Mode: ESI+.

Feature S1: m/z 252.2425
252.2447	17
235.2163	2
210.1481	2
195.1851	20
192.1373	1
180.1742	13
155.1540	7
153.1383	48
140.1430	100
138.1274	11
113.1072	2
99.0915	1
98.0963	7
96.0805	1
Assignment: C15H30N3+; most likely C15H29N3 as [M+H]+. No structure assigned. RT 997 s.
Annotated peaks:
- 252.2447 C15H30N3+ (precursor)
- 195.1851 C12H23N2+ (loss of C3H7N)
- 180.1742 C12H22N+ (loss of C3H8N2)
- 155.1540 C9H19N2+ (loss of C6H11N)
- 153.1383 C9H17N2+ (loss of C6H13N)
- 140.1430 C9H18N+
- 138.1274 C9H16N+
- 98.0963 C6H12N+

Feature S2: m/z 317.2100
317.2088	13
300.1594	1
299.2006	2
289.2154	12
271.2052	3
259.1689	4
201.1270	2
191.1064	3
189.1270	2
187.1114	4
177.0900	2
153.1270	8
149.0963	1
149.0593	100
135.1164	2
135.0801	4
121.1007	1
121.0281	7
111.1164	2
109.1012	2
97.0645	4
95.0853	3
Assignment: Ion formula C20H29O3+; adduct and structure open. RT 731 s.
Annotated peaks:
- 317.2088 C20H29O3+ (precursor)
- 289.2154 C19H29O2+ (loss of CO)
- 259.1689 C17H23O2+ (loss of C3H6O)
- 153.1270 C10H17O+
- 149.0593 C9H9O2+
- 135.0801 C9H11O+
- 121.0281 C7H5O2+

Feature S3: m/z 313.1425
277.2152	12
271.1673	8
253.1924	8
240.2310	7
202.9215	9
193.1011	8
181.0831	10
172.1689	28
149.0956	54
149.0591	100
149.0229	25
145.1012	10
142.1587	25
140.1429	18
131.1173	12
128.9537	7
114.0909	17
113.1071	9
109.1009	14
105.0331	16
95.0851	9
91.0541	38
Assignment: Ion formula C19H21O4+; adduct and structure open. RT 824 s.
Annotated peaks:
- 193.1011 C15H13+
- 149.0956 C10H13O+
- 149.0591 C9H9O2+
- 149.0229 C8H5O3+
- 145.1012 C11H13+
- 109.1009 C8H13+
- 105.0331 C7H5O+
- 95.0851 C7H11+
- 91.0541 C7H7+

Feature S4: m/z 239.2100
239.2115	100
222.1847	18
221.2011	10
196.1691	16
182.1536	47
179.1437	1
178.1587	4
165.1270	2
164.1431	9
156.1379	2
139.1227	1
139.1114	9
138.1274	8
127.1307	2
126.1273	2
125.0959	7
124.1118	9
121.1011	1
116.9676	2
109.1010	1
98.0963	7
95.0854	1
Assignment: C14H27N2O+; most likely C14H26N2O as [M+H]+. No structure assigned. RT 968 s.
Annotated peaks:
- 239.2115 C14H27N2O+ (precursor)
- 222.1847 C14H24NO+ (loss of NH3)
- 221.2011 C14H25N2+ (loss of H2O)
- 196.1691 C12H22NO+ (loss of C2H5N)
- 182.1536 C11H20NO+ (loss of C3H7N)
- 178.1587 C12H20N+ (loss of C2H7NO)
- 165.1270 C11H17O+ (loss of C3H10N2)
- 164.1431 C11H18N+ (loss of C3H9NO)
- 139.1114 C9H15O+
- 138.1274 C9H16N+
- 125.0959 C8H13O+
- 124.1118 C8H14N+
- 98.0963 C6H12N+

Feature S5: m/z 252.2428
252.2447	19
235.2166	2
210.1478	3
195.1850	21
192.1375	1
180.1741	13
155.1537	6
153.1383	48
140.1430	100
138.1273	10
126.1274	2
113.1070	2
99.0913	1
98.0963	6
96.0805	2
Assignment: C15H30N3+; most likely C15H29N3 as [M+H]+. No structure assigned. RT 752 s.
Annotated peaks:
- 252.2447 C15H30N3+ (precursor)
- 195.1850 C12H23N2+ (loss of C3H7N)
- 180.1741 C12H22N+ (loss of C3H8N2)
- 155.1537 C9H19N2+ (loss of C6H11N)
- 153.1383 C9H17N2+ (loss of C6H13N)
- 140.1430 C9H18N+
- 138.1273 C9H16N+
- 98.0963 C6H12N+

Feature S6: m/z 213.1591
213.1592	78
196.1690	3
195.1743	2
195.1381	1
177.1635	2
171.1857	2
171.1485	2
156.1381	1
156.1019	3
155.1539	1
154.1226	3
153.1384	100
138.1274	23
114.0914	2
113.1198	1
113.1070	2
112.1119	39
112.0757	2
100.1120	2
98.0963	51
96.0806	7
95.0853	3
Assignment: C11H21N2O2+; most likely C11H20N2O2 as [M+H]+. No structure assigned. RT 727 s.
Annotated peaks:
- 213.1592 C11H21N2O2+ (precursor)
- 153.1384 C9H17N2+ (loss of C2H4O2)
- 138.1274 C9H16N+ (loss of C2H5NO2)
- 112.1119 C7H14N+
- 98.0963 C6H12N+
- 96.0806 C6H10N+

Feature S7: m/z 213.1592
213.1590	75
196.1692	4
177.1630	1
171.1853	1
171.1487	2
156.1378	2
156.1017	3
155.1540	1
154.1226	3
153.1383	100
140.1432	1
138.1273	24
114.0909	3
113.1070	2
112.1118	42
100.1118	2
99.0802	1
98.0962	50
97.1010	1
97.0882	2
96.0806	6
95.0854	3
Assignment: C11H21N2O2+; most likely C11H20N2O2 as [M+H]+. No structure assigned. RT 854 s.
Annotated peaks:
- 213.1590 C11H21N2O2+ (precursor)
- 153.1383 C9H17N2+ (loss of C2H4O2)
- 138.1273 C9H16N+ (loss of C2H5NO2)
- 112.1118 C7H14N+
- 98.0962 C6H12N+
- 96.0806 C6H10N+

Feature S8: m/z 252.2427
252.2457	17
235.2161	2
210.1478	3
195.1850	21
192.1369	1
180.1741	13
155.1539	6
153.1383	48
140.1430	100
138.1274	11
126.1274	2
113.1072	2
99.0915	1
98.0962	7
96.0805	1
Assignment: C15H30N3+; most likely C15H29N3 as [M+H]+. No structure assigned. RT 939 s.
Annotated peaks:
- 252.2457 C15H30N3+ (precursor)
- 195.1850 C12H23N2+ (loss of C3H7N)
- 180.1741 C12H22N+ (loss of C3H8N2)
- 155.1539 C9H19N2+ (loss of C6H11N)
- 153.1383 C9H17N2+ (loss of C6H13N)
- 140.1430 C9H18N+
- 138.1274 C9H16N+
- 98.0962 C6H12N+

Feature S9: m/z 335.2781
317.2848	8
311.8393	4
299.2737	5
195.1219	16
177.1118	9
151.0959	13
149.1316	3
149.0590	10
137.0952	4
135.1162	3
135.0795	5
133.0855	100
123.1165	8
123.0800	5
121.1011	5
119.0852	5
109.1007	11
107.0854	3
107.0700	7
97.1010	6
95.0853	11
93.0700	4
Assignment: C18H39O5+; most likely C18H38O5 as [M+H]+. No structure assigned. RT 942 s.
Annotated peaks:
- 195.1219 C8H19O5+
- 151.0959 C6H15O4+
- 135.0795 C9H11O+
- 123.1165 C9H15+
- 123.0800 C8H11O+
- 121.1011 C9H13+
- 119.0852 C9H11+
- 109.1007 C8H13+
- 107.0700 C4H11O3+
- 97.1010 C7H13+
- 95.0853 C7H11+
- 93.0700 C7H9+
Structure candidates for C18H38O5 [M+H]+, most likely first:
- 2-[2-[2-(2-decoxyethoxy)ethoxy]ethoxy]ethanol, CCCCCCCCCCOCCOCCOCCOCCO 43%
- not listed 57%

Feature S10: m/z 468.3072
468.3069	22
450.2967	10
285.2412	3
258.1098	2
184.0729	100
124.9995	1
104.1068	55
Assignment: LPC 14:0, C22H46NO7P, [M+H]+; lysophosphatidylcholine by its class-specific fragments. The spectrum gives chain length, not branching or attachment site. RT 922 s.
Annotated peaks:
- 468.3069 C22H47NO7P+ (precursor)
- 450.2967 C22H45NO6P+ (loss of H2O)
- 184.0729 C5H15NO4P+
- 104.1068 C5H14NO+

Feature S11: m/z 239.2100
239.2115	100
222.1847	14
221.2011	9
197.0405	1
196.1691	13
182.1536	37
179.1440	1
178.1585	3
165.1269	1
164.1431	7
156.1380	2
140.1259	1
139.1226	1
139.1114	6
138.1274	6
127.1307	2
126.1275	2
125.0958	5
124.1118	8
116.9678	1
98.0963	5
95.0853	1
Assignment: C14H27N2O+; most likely C14H26N2O as [M+H]+. No structure assigned. RT 895 s.
Annotated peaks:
- 239.2115 C14H27N2O+ (precursor)
- 222.1847 C14H24NO+ (loss of NH3)
- 221.2011 C14H25N2+ (loss of H2O)
- 196.1691 C12H22NO+ (loss of C2H5N)
- 182.1536 C11H20NO+ (loss of C3H7N)
- 178.1585 C12H20N+ (loss of C2H7NO)
- 164.1431 C11H18N+ (loss of C3H9NO)
- 156.1380 C9H18NO+ (loss of C5H9N)
- 139.1114 C9H15O+
- 138.1274 C9H16N+
- 126.1275 C8H16N+
- 125.0958 C8H13O+
- 124.1118 C8H14N+
- 98.0963 C6H12N+

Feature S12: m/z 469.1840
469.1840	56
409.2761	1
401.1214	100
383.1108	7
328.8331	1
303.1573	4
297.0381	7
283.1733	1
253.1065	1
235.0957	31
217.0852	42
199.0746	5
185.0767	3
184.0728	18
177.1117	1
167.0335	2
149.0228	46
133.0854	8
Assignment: Ion formula probably C26H29O8+. RT 856 s.
Annotated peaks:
- 469.1840 C26H29O8+ (precursor)
- 401.1214 C21H21O8+ (loss of C5H8)
- 383.1108 C21H19O7+ (loss of C5H10O)
- 303.1573 C18H23O4+
- 297.0381 C16H9O6+
- 235.0957 C13H15O4+
- 217.0852 C13H13O3+
- 199.0746 C13H11O2+
- 184.0728 C9H12O4+•
- 149.0228 C8H5O3+
- 133.0854 C6H13O3+

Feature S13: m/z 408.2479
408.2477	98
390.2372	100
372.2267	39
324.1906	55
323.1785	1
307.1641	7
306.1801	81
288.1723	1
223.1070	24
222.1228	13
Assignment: Ion formula probably C21H34N3O5+. RT 878 s.
Annotated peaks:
- 408.2477 C21H34N3O5+ (precursor)
- 390.2372 C21H32N3O4+ (loss of H2O)
- 372.2267 C21H30N3O3+ (loss of 2 H2O)
- 324.1906 C16H26N3O4+ (loss of C5H8O)
- 307.1641 C16H23N2O4+
- 306.1801 C16H24N3O3+
- 223.1070 C11H15N2O3+
- 222.1228 C11H16N3O2+

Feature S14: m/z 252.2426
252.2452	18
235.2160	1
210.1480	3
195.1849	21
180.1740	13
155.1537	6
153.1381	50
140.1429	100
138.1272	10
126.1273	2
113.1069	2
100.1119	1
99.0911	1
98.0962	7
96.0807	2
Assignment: C15H30N3+; most likely C15H29N3 as [M+H]+. No structure assigned. RT 877 s.
Annotated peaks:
- 252.2452 C15H30N3+ (precursor)
- 195.1849 C12H23N2+ (loss of C3H7N)
- 180.1740 C12H22N+ (loss of C3H8N2)
- 155.1537 C9H19N2+ (loss of C6H11N)
- 153.1381 C9H17N2+ (loss of C6H13N)
- 140.1429 C9H18N+
- 138.1272 C9H16N+
- 98.0962 C6H12N+

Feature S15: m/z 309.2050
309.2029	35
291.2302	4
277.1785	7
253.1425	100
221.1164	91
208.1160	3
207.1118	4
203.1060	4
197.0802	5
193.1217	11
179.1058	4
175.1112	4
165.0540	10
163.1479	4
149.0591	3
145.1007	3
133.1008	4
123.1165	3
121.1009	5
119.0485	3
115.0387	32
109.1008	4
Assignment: Ion formula C18H29O4+; adduct and structure open. RT 719 s.
Annotated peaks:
- 309.2029 C18H29O4+ (precursor)
- 277.1785 C17H25O3+ (loss of CH4O)
- 253.1425 C14H21O4+ (loss of C4H8)
- 221.1164 C13H17O3+ (loss of C5H12O)
- 197.0802 C10H13O4+
- 193.1217 C12H17O2+
- 179.1058 C11H15O2+
- 165.0540 C9H9O3+
- 163.1479 C12H19+
- 121.1009 C9H13+
- 115.0387 C5H7O3+

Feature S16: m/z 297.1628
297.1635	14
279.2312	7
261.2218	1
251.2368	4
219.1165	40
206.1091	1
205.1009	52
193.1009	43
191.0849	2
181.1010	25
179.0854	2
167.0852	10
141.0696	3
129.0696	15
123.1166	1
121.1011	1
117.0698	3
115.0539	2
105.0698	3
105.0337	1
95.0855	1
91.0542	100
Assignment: Ion formula C23H21+; adduct and structure open. RT 965 s.
Annotated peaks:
- 297.1635 C23H21+ (precursor)
- 219.1165 C17H15+ (loss of C6H6)
- 205.1009 C16H13+ (loss of C7H8)
- 193.1009 C15H13+
- 181.1010 C14H13+
- 167.0852 C13H11+
- 129.0696 C10H9+
- 91.0542 C7H7+

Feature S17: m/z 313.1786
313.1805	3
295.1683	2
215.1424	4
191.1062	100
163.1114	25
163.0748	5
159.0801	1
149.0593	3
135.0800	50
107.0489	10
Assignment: Ion formula C20H25O3+; adduct and structure open. RT 884 s.
Annotated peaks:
- 313.1805 C20H25O3+ (precursor)
- 191.1062 C12H15O2+
- 163.1114 C11H15O+
- 163.0748 C10H11O2+
- 135.0800 C9H11O+
- 107.0489 C7H7O+

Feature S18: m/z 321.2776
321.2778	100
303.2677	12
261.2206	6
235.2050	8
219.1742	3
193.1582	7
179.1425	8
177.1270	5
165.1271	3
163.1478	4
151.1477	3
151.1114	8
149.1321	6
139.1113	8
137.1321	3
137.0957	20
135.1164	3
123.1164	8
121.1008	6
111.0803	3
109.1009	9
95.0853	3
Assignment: C21H37O2+; most likely C21H36O2 as [M+H]+. No structure assigned. RT 992 s.
Annotated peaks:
- 321.2778 C21H37O2+ (precursor)
- 303.2677 C21H35O+ (loss of H2O)
- 261.2206 C18H29O+ (loss of C3H8O)
- 235.2050 C16H27O+ (loss of C5H10O)
- 219.1742 C15H23O+
- 193.1582 C13H21O+
- 179.1425 C12H19O+
- 177.1270 C12H17O+
- 165.1271 C11H17O+
- 163.1478 C12H19+
- 151.1477 C11H19+
- 151.1114 C10H15O+
- 149.1321 C11H17+
- 139.1113 C9H15O+
- 137.1321 C10H17+
- 137.0957 C9H13O+
- 135.1164 C10H15+
- 123.1164 C9H15+
- 121.1008 C9H13+
- 111.0803 C7H11O+
- 109.1009 C8H13+
- 95.0853 C7H11+

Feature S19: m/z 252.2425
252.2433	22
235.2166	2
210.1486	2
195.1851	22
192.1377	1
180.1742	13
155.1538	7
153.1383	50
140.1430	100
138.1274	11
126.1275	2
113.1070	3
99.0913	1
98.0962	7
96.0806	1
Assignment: C15H30N3+; most likely C15H29N3 as [M+H]+. No structure assigned. RT 814 s.
Annotated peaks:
- 252.2433 C15H30N3+ (precursor)
- 195.1851 C12H23N2+ (loss of C3H7N)
- 180.1742 C12H22N+ (loss of C3H8N2)
- 155.1538 C9H19N2+ (loss of C6H11N)
- 153.1383 C9H17N2+ (loss of C6H13N)
- 140.1430 C9H18N+
- 138.1274 C9H16N+
- 98.0962 C6H12N+

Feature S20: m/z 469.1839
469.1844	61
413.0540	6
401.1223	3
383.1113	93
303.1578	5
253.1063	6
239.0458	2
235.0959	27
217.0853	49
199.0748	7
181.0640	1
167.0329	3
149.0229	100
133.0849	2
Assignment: Ion formula probably C26H29O8+. RT 790 s.
Annotated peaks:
- 469.1844 C26H29O8+ (precursor)
- 383.1113 C21H19O7+ (loss of C5H10O)
- 303.1578 C18H23O4+
- 253.1063 C13H17O5+
- 235.0959 C13H15O4+
- 217.0853 C13H13O3+
- 199.0748 C13H11O2+
- 149.0229 C8H5O3+

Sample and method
Sample origin: Homo sapiens
Instrument: LTQ Orbitrap Velos
Material: primary human airway epithelial cells
Treatment: mock infection
Method: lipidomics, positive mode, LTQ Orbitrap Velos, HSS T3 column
Time: 48 h
Extract: MPLEx chloroform/methanol, organic phase
Data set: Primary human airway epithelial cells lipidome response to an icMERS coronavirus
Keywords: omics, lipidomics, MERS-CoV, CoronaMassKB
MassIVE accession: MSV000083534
